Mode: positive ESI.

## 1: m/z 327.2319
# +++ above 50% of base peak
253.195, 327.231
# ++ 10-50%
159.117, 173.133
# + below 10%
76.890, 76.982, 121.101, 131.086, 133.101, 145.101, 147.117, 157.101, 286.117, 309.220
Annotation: Ion formula C22H31O2+; adduct and structure open. Confidence 1.00. Retention time: 4.2 min.
Annotated peaks: 121.101 = C9H13+ | 131.086 = C10H11+ | 133.101 = C10H13+ | 145.101 = C11H13+ | 147.117 = C11H15+ | 157.101 = C12H13+ | 159.117 = C12H15+ | 173.133 = C13H17+ | 253.195 = C19H25+ (loss of C3H6O2) | 327.231 = precursor

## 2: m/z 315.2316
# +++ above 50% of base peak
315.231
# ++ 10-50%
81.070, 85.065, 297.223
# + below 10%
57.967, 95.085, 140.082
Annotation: Ion formula C21H31O2+; adduct and structure open. Confidence 0.99. Retention time: 5.3 min.
Annotated peaks: 81.070 = C6H9+ | 85.065 = C5H9O+ | 95.085 = C7H11+ | 315.231 = precursor
Ranked candidates for C21H30O2 [M+H]+: 16% Progesterone, CC(=O)C1CCC2C3CC=C4CC(=O)CCC4(C)C3CCC12C | 9% CC(=O)C1CCC2C3CCC4=CC(=O)CC(C)C4C3CCC12C | 9% CC(=O)C1CCC2C3CCC4=CC(=O)C(C)CC4C3CCC12C | 66% something else

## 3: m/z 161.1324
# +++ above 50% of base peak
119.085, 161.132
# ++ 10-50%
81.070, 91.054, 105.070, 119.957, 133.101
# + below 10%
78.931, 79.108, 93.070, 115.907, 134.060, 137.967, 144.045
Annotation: Ion formula C12H17+; adduct and structure open. Confidence 1.00. Retention time: 5.4 min.
Annotated peaks: 81.070 = C6H9+ (loss of C6H8) | 91.054 = C7H7+ (loss of C5H10) | 93.070 = C7H9+ (loss of C5H8) | 105.070 = C8H9+ (loss of C4H8) | 119.085 = C9H11+ (loss of C3H6) | 133.101 = C10H13+ (loss of C2H4) | 161.132 = precursor
Ranked candidates for C12H18O [M+H-H2O]+: 6% CC1(C)C2CC=C(C3(O)CC3)C1C2 | 6% 2-ethenyl-6-ethylidenebicyclo[2.2.2]octan-2-ol, C=CC1(O)CC2CCC1C(=CC)C2 | 88% something else

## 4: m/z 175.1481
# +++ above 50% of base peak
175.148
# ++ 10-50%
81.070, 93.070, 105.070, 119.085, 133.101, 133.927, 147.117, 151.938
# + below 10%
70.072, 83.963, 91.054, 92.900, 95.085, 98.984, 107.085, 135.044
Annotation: Ion formula C13H19+; adduct and structure open. Confidence 1.00. Retention time: 5.4 min.
Annotated peaks: 81.070 = C6H9+ (loss of C7H10) | 91.054 = C7H7+ (loss of C6H12) | 93.070 = C7H9+ (loss of C6H10) | 95.085 = C7H11+ (loss of C6H8) | 105.070 = C8H9+ (loss of C5H10) | 107.085 = C8H11+ (loss of C5H8) | 119.085 = C9H11+ (loss of C4H8) | 133.101 = C10H13+ (loss of C3H6) | 147.117 = C11H15+ (loss of C2H4) | 175.148 = precursor

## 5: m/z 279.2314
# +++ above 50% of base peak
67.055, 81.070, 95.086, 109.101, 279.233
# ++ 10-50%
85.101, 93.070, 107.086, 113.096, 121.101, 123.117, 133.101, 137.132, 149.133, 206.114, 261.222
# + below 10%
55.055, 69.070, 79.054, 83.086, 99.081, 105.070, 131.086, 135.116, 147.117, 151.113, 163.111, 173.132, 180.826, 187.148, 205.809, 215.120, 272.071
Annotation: Ion formula C18H31O2+; adduct and structure open. Class: Fatty Acyls. Confidence 1.00. Retention time: 4.5 min.
Annotated peaks: 55.055 = C4H7+ | 67.055 = C5H7+ | 69.070 = C5H9+ | 79.054 = C6H7+ | 81.070 = C6H9+ | 83.086 = C6H11+ | 85.101 = C6H13+ | 93.070 = C7H9+ | 95.086 = C7H11+ | 99.081 = C6H11O+ | 105.070 = C8H9+ | 107.086 = C8H11+ | 109.101 = C8H13+ | 113.096 = C7H13O+ | 121.101 = C9H13+ | 123.117 = C9H15+ | 131.086 = C10H11+ | 133.101 = C10H13+ | 135.116 = C10H15+ | 137.132 = C10H17+ | 147.117 = C11H15+ | 149.133 = C11H17+ | 163.111 = C11H15O+ | 261.222 = C18H29O+ (loss of H2O) | 279.233 = precursor

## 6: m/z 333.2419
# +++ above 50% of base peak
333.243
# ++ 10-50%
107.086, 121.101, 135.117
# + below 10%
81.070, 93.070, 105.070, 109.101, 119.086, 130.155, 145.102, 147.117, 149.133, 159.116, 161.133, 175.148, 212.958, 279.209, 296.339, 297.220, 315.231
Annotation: Ion C21H33O3+, likely [M+H]+ of C21H32O3; structure open. Class: Steroids and steroid derivatives. Confidence 0.89. Retention time: 4.2 min.
Annotated peaks: 81.070 = C6H9+ | 93.070 = C7H9+ | 105.070 = C8H9+ | 107.086 = C8H11+ | 109.101 = C8H13+ | 119.086 = C9H11+ | 121.101 = C9H13+ | 135.117 = C10H15+ | 145.102 = C11H13+ | 147.117 = C11H15+ | 149.133 = C11H17+ | 159.116 = C12H15+ | 161.133 = C12H17+ | 175.148 = C13H19+ | 297.220 = C21H29O+ (loss of 2 H2O) | 315.231 = C21H31O2+ (loss of H2O) | 333.243 = precursor
Ranked candidates for C21H32O3 [M+H]+: 10% CC12CCC3C(CCC4CC(O)CCC43C)C1CC=C2C(=O)CO (in silico) | 7% Alfaxalone, CC(=O)C1CCC2C3CCC4CC(O)CCC4(C)C3C(=O)CC12C | 6% CC(=O)C1=CC(O)C2C3CCC4CC(O)CCC4(C)C3CCC12C | 4% CC(=O)C1CC2C3CCC4CC(O)CCC4(C)C3CCC2(C)C1=O | 3% CC(=O)C12OC1CC1C3CCC4CC(O)CCC4(C)C3CCC12C | 70% something else

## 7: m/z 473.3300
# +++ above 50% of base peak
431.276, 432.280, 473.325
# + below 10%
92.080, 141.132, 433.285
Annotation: Not annotated. Retention time: 4.7 min.

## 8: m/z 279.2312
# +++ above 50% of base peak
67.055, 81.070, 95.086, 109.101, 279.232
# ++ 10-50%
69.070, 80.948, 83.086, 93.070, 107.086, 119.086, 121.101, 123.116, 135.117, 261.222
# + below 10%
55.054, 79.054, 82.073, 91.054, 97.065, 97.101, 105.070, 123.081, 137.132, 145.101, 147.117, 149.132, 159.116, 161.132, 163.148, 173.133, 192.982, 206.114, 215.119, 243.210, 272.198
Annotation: Ion formula C18H31O2+; adduct and structure open. Class: Fatty Acyls. Confidence 1.00. Retention time: 5.3 min.
Annotated peaks: 55.054 = C4H7+ | 67.055 = C5H7+ | 69.070 = C5H9+ | 79.054 = C6H7+ | 81.070 = C6H9+ | 83.086 = C6H11+ | 91.054 = C7H7+ | 93.070 = C7H9+ | 95.086 = C7H11+ | 97.065 = C6H9O+ | 97.101 = C7H13+ | 105.070 = C8H9+ | 107.086 = C8H11+ | 109.101 = C8H13+ | 119.086 = C9H11+ | 121.101 = C9H13+ | 123.081 = C8H11O+ | 123.116 = C9H15+ | 135.117 = C10H15+ | 137.132 = C10H17+ | 145.101 = C11H13+ | 147.117 = C11H15+ | 149.132 = C11H17+ | 161.132 = C12H17+ | 163.148 = C12H19+ | 243.210 = C18H27+ (loss of 2 H2O) | 261.222 = C18H29O+ (loss of H2O) | 279.232 = precursor

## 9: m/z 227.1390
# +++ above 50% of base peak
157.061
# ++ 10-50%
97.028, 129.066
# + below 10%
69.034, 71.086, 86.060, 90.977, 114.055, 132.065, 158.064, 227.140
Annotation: Ion C11H19N2O3+, likely [M+H]+ of C11H18N2O3; structure open. Confidence 0.98. Retention time: 3.9 min.
Annotated peaks: 69.034 = C4H5O+ | 86.060 = C4H8NO+ | 97.028 = C5H5O2+ | 114.055 = C5H8NO2+ | 129.066 = C5H9N2O2+ (loss of C6H10O) | 132.065 = C5H10NO3+ (loss of C6H9N) | 157.061 = C6H9N2O3+ (loss of C5H10) | 227.140 = precursor
Ranked candidates for C11H18N2O3 [M+H]+: 30% pentobarbital, CCCC(C)C1(CC)C(=O)NC(=O)NC1=O | 6% 5-ethyl-5-pentan-3-yl-1,3-diazinane-2,4,6-trione, CCC(CC)C1(CC)C(=O)NC(=O)NC1=O | 6% Amobarbital, CCC1(CCC(C)C)C(=O)N=C(O)NC1=O | 5% 5-ethyl-1-pentan-2-yl-1,3-diazinane-2,4,6-trione, CCCC(C)N1C(=O)NC(=O)C(CC)C1=O | 53% something else

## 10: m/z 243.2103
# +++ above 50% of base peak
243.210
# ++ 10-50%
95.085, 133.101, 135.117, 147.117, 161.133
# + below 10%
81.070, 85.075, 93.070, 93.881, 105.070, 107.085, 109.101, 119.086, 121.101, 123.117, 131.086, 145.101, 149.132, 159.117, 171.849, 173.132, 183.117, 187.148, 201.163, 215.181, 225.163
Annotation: Ion formula C18H27+; adduct and structure open. Confidence 1.00. Retention time: 5.3 min.
Annotated peaks: 81.070 = C6H9+ | 93.070 = C7H9+ | 95.085 = C7H11+ | 105.070 = C8H9+ | 107.085 = C8H11+ | 109.101 = C8H13+ | 119.086 = C9H11+ | 121.101 = C9H13+ | 123.117 = C9H15+ | 131.086 = C10H11+ | 133.101 = C10H13+ | 135.117 = C10H15+ | 145.101 = C11H13+ (loss of C7H14) | 147.117 = C11H15+ (loss of C7H12) | 149.132 = C11H17+ (loss of C7H10) | 159.117 = C12H15+ (loss of C6H12) | 161.133 = C12H17+ (loss of C6H10) | 173.132 = C13H17+ (loss of C5H10) | 187.148 = C14H19+ (loss of C4H8) | 201.163 = C15H21+ (loss of C3H6) | 243.210 = precursor

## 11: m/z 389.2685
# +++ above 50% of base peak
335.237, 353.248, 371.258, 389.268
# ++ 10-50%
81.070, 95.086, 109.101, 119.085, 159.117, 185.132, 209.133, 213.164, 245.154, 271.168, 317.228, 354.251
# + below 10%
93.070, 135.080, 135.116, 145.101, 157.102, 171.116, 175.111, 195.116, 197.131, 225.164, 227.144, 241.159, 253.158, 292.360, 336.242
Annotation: Ion formula C24H37O4+; adduct and structure open. Class: Steroids and steroid derivatives. Confidence 1.00. Retention time: 4.6 min.
Annotated peaks: 81.070 = C6H9+ | 93.070 = C7H9+ | 95.086 = C7H11+ | 109.101 = C8H13+ | 119.085 = C9H11+ | 135.080 = C9H11O+ | 135.116 = C10H15+ | 145.101 = C11H13+ | 157.102 = C12H13+ | 159.117 = C12H15+ | 171.116 = C13H15+ | 185.132 = C14H17+ | 195.116 = C15H15+ | 209.133 = C16H17+ | 213.164 = C16H21+ | 225.164 = C17H21+ | 241.159 = C17H21O+ | 245.154 = C16H21O2+ | 335.237 = C24H31O+ (loss of 3 H2O) | 353.248 = C24H33O2+ (loss of 2 H2O) | 371.258 = C24H35O3+ (loss of H2O) | 389.268 = precursor

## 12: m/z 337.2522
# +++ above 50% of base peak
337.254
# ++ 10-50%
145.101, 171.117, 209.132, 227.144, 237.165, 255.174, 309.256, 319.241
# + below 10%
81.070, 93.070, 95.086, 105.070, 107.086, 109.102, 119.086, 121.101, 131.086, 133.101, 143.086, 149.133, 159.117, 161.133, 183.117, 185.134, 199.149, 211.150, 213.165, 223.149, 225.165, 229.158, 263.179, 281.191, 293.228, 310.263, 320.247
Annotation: Ion formula C24H33O+; adduct and structure open. Confidence 0.90. Retention time: 5.4 min.
Annotated peaks: 81.070 = C6H9+ | 93.070 = C7H9+ | 95.086 = C7H11+ | 105.070 = C8H9+ | 107.086 = C8H11+ | 109.102 = C8H13+ | 119.086 = C9H11+ | 121.101 = C9H13+ | 131.086 = C10H11+ | 133.101 = C10H13+ | 143.086 = C11H11+ | 145.101 = C11H13+ | 149.133 = C11H17+ | 159.117 = C12H15+ | 161.133 = C12H17+ | 171.117 = C13H15+ | 183.117 = C14H15+ | 209.132 = C16H17+ | 223.149 = C17H19+ | 225.165 = C17H21+ | 227.144 = C16H19O+ | 229.158 = C16H21O+ | 255.174 = C18H23O+ (loss of C6H10) | 263.179 = C20H23+ (loss of C4H10O) | 319.241 = C24H31+ (loss of H2O) | 337.254 = precursor

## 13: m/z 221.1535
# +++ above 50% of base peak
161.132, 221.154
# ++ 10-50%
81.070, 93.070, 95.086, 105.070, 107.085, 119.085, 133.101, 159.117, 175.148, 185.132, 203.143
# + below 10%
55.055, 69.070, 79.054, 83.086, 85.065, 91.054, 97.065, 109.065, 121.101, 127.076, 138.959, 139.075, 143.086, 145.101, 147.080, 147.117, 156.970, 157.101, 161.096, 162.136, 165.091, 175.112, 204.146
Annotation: Ion formula C14H21O2+; adduct and structure open. Confidence 1.00. Retention time: 5.7 min.
Annotated peaks: 69.070 = C5H9+ | 79.054 = C6H7+ | 81.070 = C6H9+ | 85.065 = C5H9O+ | 93.070 = C7H9+ | 95.086 = C7H11+ | 105.070 = C8H9+ | 107.085 = C8H11+ | 119.085 = C9H11+ | 121.101 = C9H13+ | 127.076 = C7H11O2+ (loss of C7H10) | 133.101 = C10H13+ (loss of C4H8O2) | 143.086 = C11H11+ (loss of C3H10O2) | 147.080 = C10H11O+ (loss of C4H10O) | 157.101 = C12H13+ (loss of C2H8O2) | 159.117 = C12H15+ (loss of C2H6O2) | 161.096 = C11H13O+ (loss of C3H8O) | 161.132 = C12H17+ (loss of C2H4O2) | 165.091 = C10H13O2+ (loss of C4H8) | 175.112 = C12H15O+ (loss of C2H6O) | 175.148 = C13H19+ (loss of CH2O2) | 185.132 = C14H17+ (loss of 2 H2O) | 203.143 = C14H19O+ (loss of H2O) | 221.154 = precursor

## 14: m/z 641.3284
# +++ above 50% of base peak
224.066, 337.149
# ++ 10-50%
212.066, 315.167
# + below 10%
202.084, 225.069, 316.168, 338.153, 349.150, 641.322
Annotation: Not annotated. Retention time: 5.1 min.

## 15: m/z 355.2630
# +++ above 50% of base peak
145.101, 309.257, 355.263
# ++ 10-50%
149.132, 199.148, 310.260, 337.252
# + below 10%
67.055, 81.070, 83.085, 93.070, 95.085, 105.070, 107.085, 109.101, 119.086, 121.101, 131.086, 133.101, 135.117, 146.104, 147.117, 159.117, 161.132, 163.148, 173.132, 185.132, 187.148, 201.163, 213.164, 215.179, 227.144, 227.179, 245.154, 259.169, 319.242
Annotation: Ion formula C24H35O2+; adduct and structure open. Confidence 1.00. Retention time: 5.4 min.
Annotated peaks: 81.070 = C6H9+ | 93.070 = C7H9+ | 95.085 = C7H11+ | 105.070 = C8H9+ | 107.085 = C8H11+ | 109.101 = C8H13+ | 119.086 = C9H11+ | 121.101 = C9H13+ | 133.101 = C10H13+ | 135.117 = C10H15+ | 145.101 = C11H13+ | 147.117 = C11H15+ | 149.132 = C11H17+ | 159.117 = C12H15+ | 161.132 = C12H17+ | 163.148 = C12H19+ | 199.148 = C15H19+ | 201.163 = C15H21+ | 213.164 = C16H21+ | 215.179 = C16H23+ | 227.179 = C17H23+ | 245.154 = C16H21O2+ | 309.257 = C23H33+ (loss of CH2O2) | 337.252 = C24H33O+ (loss of H2O) | 355.263 = precursor

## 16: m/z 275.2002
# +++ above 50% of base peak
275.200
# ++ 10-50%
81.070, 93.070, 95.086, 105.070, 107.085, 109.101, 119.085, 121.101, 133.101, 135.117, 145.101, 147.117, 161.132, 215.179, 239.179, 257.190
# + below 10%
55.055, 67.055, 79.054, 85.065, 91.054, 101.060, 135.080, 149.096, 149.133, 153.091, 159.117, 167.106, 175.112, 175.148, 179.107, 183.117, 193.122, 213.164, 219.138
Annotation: Ion formula C18H27O2+; adduct and structure open. Confidence 1.00. Retention time: 5.7 min.
Annotated peaks: 55.055 = C4H7+ | 67.055 = C5H7+ | 79.054 = C6H7+ | 81.070 = C6H9+ | 85.065 = C5H9O+ | 91.054 = C7H7+ | 93.070 = C7H9+ | 95.086 = C7H11+ | 101.060 = C5H9O2+ | 105.070 = C8H9+ | 107.085 = C8H11+ | 109.101 = C8H13+ | 119.085 = C9H11+ | 121.101 = C9H13+ | 133.101 = C10H13+ | 135.080 = C9H11O+ | 135.117 = C10H15+ | 145.101 = C11H13+ | 147.117 = C11H15+ | 149.096 = C10H13O+ | 149.133 = C11H17+ | 153.091 = C9H13O2+ | 159.117 = C12H15+ | 161.132 = C12H17+ | 167.106 = C10H15O2+ | 175.112 = C12H15O+ | 175.148 = C13H19+ | 179.107 = C11H15O2+ (loss of C7H12) | 193.122 = C12H17O2+ (loss of C6H10) | 213.164 = C16H21+ (loss of C2H6O2) | 215.179 = C16H23+ (loss of C2H4O2) | 219.138 = C14H19O2+ (loss of C4H8) | 239.179 = C18H23+ (loss of 2 H2O) | 257.190 = C18H25O+ (loss of H2O) | 275.200 = precursor

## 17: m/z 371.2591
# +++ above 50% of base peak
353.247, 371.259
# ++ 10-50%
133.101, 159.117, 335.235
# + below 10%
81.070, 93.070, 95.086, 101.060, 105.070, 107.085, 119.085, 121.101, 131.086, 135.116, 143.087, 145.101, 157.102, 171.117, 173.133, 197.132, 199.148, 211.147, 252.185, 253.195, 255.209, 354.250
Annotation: Level 3: related to the [M+H-2H2O]+ ion of Muricholic acid, CC(CCC(=O)O)C1CCC2C3C(O)C(O)C4CC(O)CCC4(C)C3CCC12C, with -H2 (-2.0157 Da). That gives C24H35O3+. Treat the relationship as a lead only. Retention time: 4.0 min.
Annotated peaks: 81.070 = C6H9+ | 93.070 = C7H9+ | 95.086 = C7H11+ | 101.060 = C5H9O2+ | 105.070 = C8H9+ | 107.085 = C8H11+ | 119.085 = C9H11+ | 121.101 = C9H13+ | 131.086 = C10H11+ | 133.101 = C10H13+ | 135.116 = C10H15+ | 145.101 = C11H13+ | 159.117 = C12H15+ | 171.117 = C13H15+ | 173.133 = C13H17+ | 197.132 = C15H17+ | 199.148 = C15H19+ | 211.147 = C16H19+ | 253.195 = C19H25+ | 353.247 = C24H33O2+ (loss of H2O) | 371.259 = precursor

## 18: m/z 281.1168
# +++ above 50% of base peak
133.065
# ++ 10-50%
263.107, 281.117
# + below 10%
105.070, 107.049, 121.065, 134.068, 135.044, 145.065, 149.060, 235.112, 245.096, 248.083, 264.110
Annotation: Ion formula C18H17O3+; adduct and structure open. Class: Furanoid lignans. Confidence 0.98. Retention time: 4.2 min.
Annotated peaks: 105.070 = C8H9+ | 107.049 = C7H7O+ | 133.065 = C9H9O+ | 149.060 = C9H9O2+ | 245.096 = C18H13O+ (loss of 2 H2O) | 263.107 = C18H15O2+ (loss of H2O) | 281.117 = precursor
Ranked candidates for C18H18O4 [M+H-H2O]+: 30% Enterolactone, O=C1OCC(Cc2cccc(O)c2)C1Cc1cccc(O)c1 | 70% something else

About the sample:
Species: Rattus
Acquired on: Q Exactive
Preparation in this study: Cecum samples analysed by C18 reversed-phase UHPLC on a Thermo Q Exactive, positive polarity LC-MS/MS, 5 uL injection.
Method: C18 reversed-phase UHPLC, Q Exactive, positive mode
Material: cecum
Project: SEED - Rat Cecum
MassIVE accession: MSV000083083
